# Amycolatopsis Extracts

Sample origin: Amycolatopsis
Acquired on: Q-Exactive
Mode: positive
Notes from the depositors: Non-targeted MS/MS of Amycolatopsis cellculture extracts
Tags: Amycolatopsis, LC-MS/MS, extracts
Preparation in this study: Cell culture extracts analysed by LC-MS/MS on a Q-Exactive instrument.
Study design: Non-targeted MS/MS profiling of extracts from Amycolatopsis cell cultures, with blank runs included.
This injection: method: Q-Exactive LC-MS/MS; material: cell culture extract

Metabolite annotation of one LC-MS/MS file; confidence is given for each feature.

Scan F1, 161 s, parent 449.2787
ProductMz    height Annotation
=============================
   86.097       100 C5H12N+
  120.081        80 C8H10N+
  136.076         1
  143.119         1
  157.134         3
  166.087         1
  171.113         1
  185.129         9 C9H17N2O2+
  185.165         1
  189.123         1
  199.181        44 C11H23N2O+
  223.108        44 C11H15N2O3+
  227.176        25 C12H23N2O2+
  233.165         9 C14H21N2O+
  261.160         5 C15H21N2O2+
  265.155         7 C14H21N2O3+
  284.197         2
  329.223         2
  336.191         3
  378.240         1
  449.275         7 C23H37N4O5+ (precursor)
Best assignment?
Likely formula C23H36N4O5 ([M+H]+, ion C23H37N4O5+). Class: Polypeptides. (p = 0.97)

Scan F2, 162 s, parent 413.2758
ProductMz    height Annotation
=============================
   86.097        18 C5H12N+
  126.128        60 C8H16N+
  140.144       100 C9H18N+
  141.102         8 C7H13N2O+
  144.081        25 C10H10N+
  169.097        14 C8H13N2O2+
  171.092        10 C11H11N2+
  171.149        20 C9H19N2O+
  197.165        12 C11H21N2O+
  215.139        15 C10H19N2O3+
  225.124        22 C11H17N2O3+
  225.160        12 C12H21N2O2+
  225.196        11 C13H25N2O+
  239.212        19 C14H27N2O+
  253.118        11 C12H17N2O4+
  253.228        47 C15H29N2O+
  254.186         9 C13H24N3O2+
  267.207         7 C15H27N2O2+
  281.223        13 C16H29N2O2+
  282.181        19 C14H24N3O3+
  300.192        10 C14H26N3O4+
  413.278        19 C20H37N4O5+ (precursor)
Which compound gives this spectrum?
Ion formula probably C20H37N4O5+. (p = 0.89)

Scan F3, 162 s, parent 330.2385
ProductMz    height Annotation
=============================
   86.097         8 C5H12N+
   98.097         1
  128.107         1
  130.050         1
  132.102         4 C6H14NO2+
  144.081         2
  149.024         7 C8H5O3+
  162.022         1
  171.011         4
  171.149       100 C9H19N2O+
  172.133         1
  180.175         4
  184.990         1
  185.028         1
  199.006         4
  199.144        45 C10H19N2O2+
  207.125         1
  211.006         1
  231.171        11 C11H23N2O3+ (C5H9NO lost)
  258.189         1
  267.159         2
  316.051         2
Identity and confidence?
Likely formula C16H31N3O4 ([M+H]+, ion C16H32N3O4+). (p = 0.97).
Ranked candidates for C16H31N3O4 [M+H]+: Val-Val-Ile, CCC(C)C(NC(=O)C(NC(=O)C(N)C(C)C)C(C)C)C(=O)O 13%; Val-Val-Leu, CC(C)CC(NC(=O)C(NC(=O)C(N)C(C)C)C(C)C)C(=O)O 13%; other 74%

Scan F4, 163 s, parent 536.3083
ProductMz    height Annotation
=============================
   86.097        76 C5H12N+
  120.081        22 C8H10N+
  128.107        18 C7H14NO+
  143.118        49 C7H15N2O+
  159.077         9 C6H11N2O3+
  166.087        45 C9H12NO2+
  171.113        23 C8H15N2O2+
  173.129        28 C8H17N2O2+
  183.113        39 C9H15N2O2+
  201.123        30 C9H17N2O3+
  240.134       100 C11H18N3O3+
  241.191         4
  244.166         7 C11H22N3O3+
  258.145        32 C11H20N3O4+
  272.160        15 C12H22N3O4+
  279.171        11 C15H23N2O3+
  299.062         5 C10H11N4O7+
  325.222         4 C15H33O7+
  336.192         8 C17H26N3O4+
  343.234        66 C16H31N4O4+
  371.230        29 C17H31N4O5+
  536.307        16 C26H42N5O7+ (precursor)
Best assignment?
Likely formula C26H41N5O7 ([M+H]+, ion C26H42N5O7+). Class: Polypeptides. (p = 1.00)

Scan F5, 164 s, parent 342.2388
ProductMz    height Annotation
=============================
   84.081         4 C5H10N+
   86.097        10 C5H12N+
   89.060         4
  116.071         4
  119.049         3
  123.044         7 C7H7O2+
  126.128       100 C8H16N+
  140.143        79 C9H18N+
  143.118         3
  147.044         5 C9H7O2+
  159.077         3
  165.055         6 C9H9O3+
  172.133        32 C9H18NO2+
  178.159        31 C12H20N+
  183.149         8 C10H19N2O+
  197.165         6 C11H21N2O+
  211.108         2
  211.144         2
  239.212        88 C14H27N2O+
  243.170        24 C12H23N2O3+ (C5H9NO lost)
  267.207        25 C15H27N2O2+ (C2H5NO2 lost)
  342.241         9 C17H32N3O4+ (precursor)
Which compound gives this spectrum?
Likely formula C17H31N3O4 ([M+H]+, ion C17H32N3O4+). (p = 0.74)

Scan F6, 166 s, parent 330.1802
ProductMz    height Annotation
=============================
   85.040         1
   86.097         2
  113.107         3
  130.050         2
  130.065         1
  141.102         9 C7H13N2O+
  144.081       100 C10H10N+
  154.065         3
  156.081        11 C11H10N+
  168.995         1
  170.060         8 C11H8NO+
  171.092        16 C11H11N2+
  173.108         4 C11H13N2+
  182.060        11 C12H8NO+
  186.128         4
  187.108         2
  199.005         1
  199.086         1
  267.148         1
  301.155         2
  313.154        12 C18H21N2O3+ (NH3 lost)
  330.182         3 C18H24N3O3+ (precursor)
What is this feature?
Likely formula C18H23N3O3 ([M+H]+, ion C18H24N3O3+). Class: Carboxylic acids and derivatives. (p = 1.00).
Ranked candidates for C18H23N3O3 [M+H]+: CC(C)CC(NC(=O)C1Cc2c([nH]c3ccccc23)CN1)C(=O)O (in silico) 10%; CCC(C)C(NC(=O)C1Cc2c([nH]c3ccccc23)CN1)C(=O)O (in silico) 3%; other 87%

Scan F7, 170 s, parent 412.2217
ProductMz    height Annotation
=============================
   86.097         3
  100.112         2
  120.081       100 C8H10N+
  136.076         1
  154.087         1
  166.086         8 C9H12NO2+
  182.154         1
  199.181         1
  209.165         1
  210.150         6 C12H20NO2+
  219.150        47 C13H19N2O+
  235.144         4 C13H19N2O2+
  247.145        17 C14H19N2O2+
  267.149         2
  280.191         1
  311.194         4
  313.155        10 C18H21N2O3+ (C5H9NO lost)
  326.280         1
  368.217        18
  394.229         1
What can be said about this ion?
Likely formula C23H29N3O4 ([M+H]+, ion C23H30N3O4+). (p = 0.97).
Ranked candidates for C23H29N3O4 [M+H]+: Val-Phe-Phe, CC(C)C(N)C(=O)NC(Cc1ccccc1)C(=O)NC(Cc1ccccc1)C(=O)O 22%; Phe-Val-Phe, CC(C)C(NC(=O)C(N)Cc1ccccc1)C(=O)NC(Cc1ccccc1)C(=O)O 7%; other 71%

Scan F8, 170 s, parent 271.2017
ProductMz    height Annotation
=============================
   98.097        33 C6H12N+
  116.071         8 C5H10NO2+
  144.102         1
  169.134         7 C9H17N2O+
  172.133       100 C9H18NO2+ (C5H9NO lost)
  197.128         1
  200.165        11 C11H22NO2+ (C3H5NO lost)
  254.081         3
  271.202        23 C14H27N2O3+ (precursor)
Which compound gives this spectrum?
Ion formula probably C14H27N2O3+. Class: Carboxylic acids and derivatives. (p = 0.86)

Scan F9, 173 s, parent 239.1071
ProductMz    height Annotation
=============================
   89.060        14
   91.054        12   C7H7+
  103.054        75   C8H7+
  105.034        12  C7H5O+
  121.065         8  C8H9O+
  123.080         9 C8H11O+
  126.128        12
  131.049        69  C9H7O+
  140.143         8
  157.065         9 C11H9O+ (C5H6O lost)
  163.076        11 C10H11O2+ (C6H4 lost)
  175.028         9
  178.078        30 C14H10+•
  179.085         8 C14H11+ (C2H4O2 lost)
  183.113        39
  193.101        61 C15H13+ (CH2O2 lost)
  205.123         9
  209.097        13 C15H13O+ (CH2O lost)
  211.112        51 C15H15O+ (CO lost)
  221.097       100 C16H13O+ (H2O lost)
  224.083        17 C15H12O2+•
  239.108        80 C16H15O2+ (precursor)
Which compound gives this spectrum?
The ion is C16H15O2+. (p = 1.00)

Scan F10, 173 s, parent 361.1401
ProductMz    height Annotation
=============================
   86.097         8 C5H12N+
  120.081         4
  152.071         2
  174.149         6
  178.087        10 C10H12NO2+
  185.108         4
  199.123         6 C13H15N2+
  200.095         6
  213.103         6 C13H13N2O+
  216.142         2
  227.118        14 C14H15N2O+
  255.113        39 C15H15N2O2+
  271.108         2
  273.123       100 C15H17N2O3+ (C3H4O3 lost)
  283.107        36 C16H15N2O3+ (C2H6O3 lost)
  287.140         2
  297.123         4
  301.118        48 C16H17N2O4+ (C2H4O2 lost)
  315.133        13 C17H19N2O4+ (CH2O2 lost)
  333.144        21 C17H21N2O5+ (CO lost)
  343.130        13 C18H19N2O5+ (H2O lost)
  361.140        45 C18H21N2O6+ (precursor)
Annotation?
Likely formula C18H20N2O6 ([M+H]+, ion C18H21N2O6+). (p = 0.96).
Ranked candidates for C18H20N2O6 [M+H]+: CC1=C(CCC(=O)O)C(=Cc2[nH]c(C=O)c(C)c2CCC(=O)O)NC1=O (in silico) 9%; Cc1c(-c2[nH]c(C=O)c(CCC(=O)O)c2C)[nH]c(C=O)c1CCC(=O)O (in silico) 3%; Cc1c(C=O)[nH]c(-c2[nH]c(C=O)c(C)c2CCC(=O)O)c1CCC(=O)O (in silico) 3%; other 85%

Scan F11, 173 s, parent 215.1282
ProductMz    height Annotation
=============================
   79.054         2   C6H7+
   81.070         2   C6H9+
   83.049         1  C5H7O+
   83.086         6  C6H11+
   93.070         1   C7H9+
   97.101        18  C7H13+
   99.044         1 C5H7O2+
  101.096         1 C6H13O+
  107.086         4  C8H11+
  109.101         1  C8H13+
  125.096        14 C8H13O+ (C3H6O3 lost)
  135.081         2 C9H11O+ (C2H8O3 lost)
  153.091         1 C9H13O2+ (C2H6O2 lost)
  171.102         1 C9H15O3+ (C2H4O lost)
  189.112         2 C9H17O4+ (C2H2 lost)
  197.117         1 C11H17O3+ (H2O lost)
  215.128       100 C11H19O4+ (precursor)
Which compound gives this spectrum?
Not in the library, but it fragments like Azelaic acid (O=C(O)CCCCCCCC(=O)O) offset by +26.0157 = +C2H2. Formula C11H18O4, [M+H]+. Reads as C2H2 more (two carbons and a double bond). The link is tentative.

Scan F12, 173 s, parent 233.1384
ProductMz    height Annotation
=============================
   79.054         1
   81.070         1
   83.086         5  C6H11+
   97.101        15  C7H13+
  107.086         4
  125.096        17 C8H13O+
  135.081         2
  153.091         1
  171.102         2
  172.133         1
  189.112         9 C9H17O4+ (C2H4O lost)
  215.128       100 C11H19O4+ (H2O lost)
Annotation?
Likely formula C11H20O5 ([M+H]+, ion C11H21O5+). (p = 0.99).
Ranked candidates for C11H20O5 [M+H]+: 9-(2-hydroxyethoxy)-9-oxononanoic acid, O=C(O)CCCCCCCC(=O)OCCO (in silico) 19%; other 81%

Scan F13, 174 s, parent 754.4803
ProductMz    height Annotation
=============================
   87.044        21 C4H7O2+
   89.060       100 C4H9O2+
  103.075        99 C5H11O2+
  117.091         5 C6H13O2+
  133.086        73 C6H13O3+
  147.102        34 C7H15O3+
  177.112        19 C8H17O4+
  257.837         3
  329.880         4
  541.709         4
Annotation?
Likely formula C33H68O17 ([M+NH4]+, ion C33H72NO17+). Class: Organooxygen compounds. (p = 0.94).
Ranked candidates for C33H68O17 [M+NH4]+: COCCOCCOCCOCCOCCOCCOCCOCCOCCOCCOCCOCCOCCOCCOCCOCCO 48%; other 52%

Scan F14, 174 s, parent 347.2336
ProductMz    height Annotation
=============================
   97.065         1  C6H9O+
  114.055         4 C5H8NO2+
  116.071        12 C5H10NO2+
  124.076         2 C7H10NO+
  136.112        22 C9H14N+
  137.060         1
  139.039         1
  140.042         1
  166.123         1
  168.138         1 C10H18NO+
  184.134         1
  212.128         1 C11H18NO3+
  250.181         1 C15H24NO2+ (C5H7NO lost)
  347.233       100 C20H31N2O3+ (precursor)
What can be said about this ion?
The ion is C20H31N2O3+. Class: Carboxylic acids and derivatives. (p = 0.94)

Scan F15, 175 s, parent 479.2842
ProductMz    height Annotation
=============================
   86.097        22 C5H12N+
   87.055         1
   89.060         3
  103.054         1
  120.081       100 C8H10N+
  126.128         1
  128.107         4
  132.102         6 C6H14NO2+
  136.076         3
  140.143         1
  173.129        48 C8H17N2O2+
  186.113         1
  201.124        22 C9H17N2O3+
  203.139         1
  213.123        12 C10H17N2O3+
  233.165         8 C14H21N2O+
  261.159         1
  279.170        50 C15H23N2O3+
  303.169         2
  348.192         5 C18H26N3O4+
  366.237         3
  438.164         1
Identity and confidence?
Likely formula C24H38N4O6 ([M+H]+, ion C24H39N4O6+). Class: Polypeptides. (p = 0.98)

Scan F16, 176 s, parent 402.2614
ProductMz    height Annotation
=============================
   86.097        88 C5H12N+
   88.039         7 C3H6NO2+
  130.087         3
  134.045         2
  144.102        11 C7H14NO2+
  185.165       100 C10H21N2O+
  186.149         2
  190.108        35 C8H16NO4+
  210.100         4
  213.125         1
  213.160        37 C11H21N2O2+
  289.175         4
  303.190         3
Annotation?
Likely formula C19H35N3O6 ([M+H]+, ion C19H36N3O6+). Class: Polypeptides. (p = 0.96)

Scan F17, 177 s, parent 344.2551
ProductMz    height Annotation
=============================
   86.097        38 C5H12N+
   90.055         3
  123.044         1
  136.076         3
  145.065         1
  146.118        26 C7H16NO2+
  165.055         2
  171.149       100 C9H19N2O+
  180.175         3
  182.081         2
  185.165        36 C10H21N2O+
  199.144        43 C10H19N2O2+
  201.168         2
  211.145         1
  213.160        12 C11H21N2O2+
  231.170         2
  245.186        12 C12H25N2O3+ (C5H9NO lost)
Best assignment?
Likely formula C17H33N3O4 ([M+H]+, ion C17H34N3O4+). (p = 0.99)

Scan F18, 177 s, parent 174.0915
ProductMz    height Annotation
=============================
   97.101         1
  104.050         1
  105.034         1
  111.117         1
  118.065         2
  121.101         1
  129.070         1
  130.065         2
  132.045        37 C8H6NO+ (C3H6 lost)
  132.081         1
  133.052         5
  139.112         2
  146.060        89 C9H8NO+ (C2H4 lost)
  146.096         5 C10H12N+ (CO lost)
  156.080         1
  156.138         1
  159.068         3
  174.092       100 C11H12NO+ (precursor)
What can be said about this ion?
The ion is C11H12NO+. (p = 0.99)

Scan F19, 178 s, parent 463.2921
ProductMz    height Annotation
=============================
   86.097        38 C5H12N+
  120.081         6 C8H10N+
  136.076         1
  157.134        19 C8H17N2O+
  166.087         5 C9H12NO2+
  185.129        15 C9H17N2O2+
  195.074         1
  199.181         4 C11H23N2O+
  227.175         3 C12H23N2O2+
  233.166         2 C14H21N2O+
  237.124         2 C12H17N2O3+
  251.137         3
  253.152         1
  253.191         1
  261.159         1
  279.170        13 C15H23N2O3+
  298.212         4 C15H28N3O3+
  350.207         3 C18H28N3O4+
  407.227         7
  432.229         1
  463.289       100 C24H39N4O5+ (precursor)
Identity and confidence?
Likely formula C24H38N4O5 ([M+H]+, ion C24H39N4O5+). Class: Polypeptides. (p = 0.97)

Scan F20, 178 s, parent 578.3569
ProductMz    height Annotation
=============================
   75.056         1
   86.097       100 C5H12N+
  132.102         6 C6H14NO2+
  136.076        59 C8H10NO+
  143.118        37 C7H15N2O+
  171.113        15 C8H15N2O2+
  193.098         2
  221.093         7 C11H13N2O3+
  245.187         6 C12H25N2O3+
  249.160        70 C14H21N2O2+
  277.155        42 C15H21N2O3+
  284.197         2
  289.156         2
  302.207         5 C14H28N3O4+
  306.181         6 C16H24N3O3+
  316.167         1
  334.176        79 C17H24N3O4+
  419.265        37 C22H35N4O4+
  447.260        16 C23H35N4O5+
  465.269         5 C23H37N4O6+
  532.431         2
  578.357         8 C29H48N5O7+ (precursor)
Which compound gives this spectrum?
Likely formula C29H47N5O7 ([M+H]+, ion C29H48N5O7+). Class: Polypeptides. (p = 0.98)
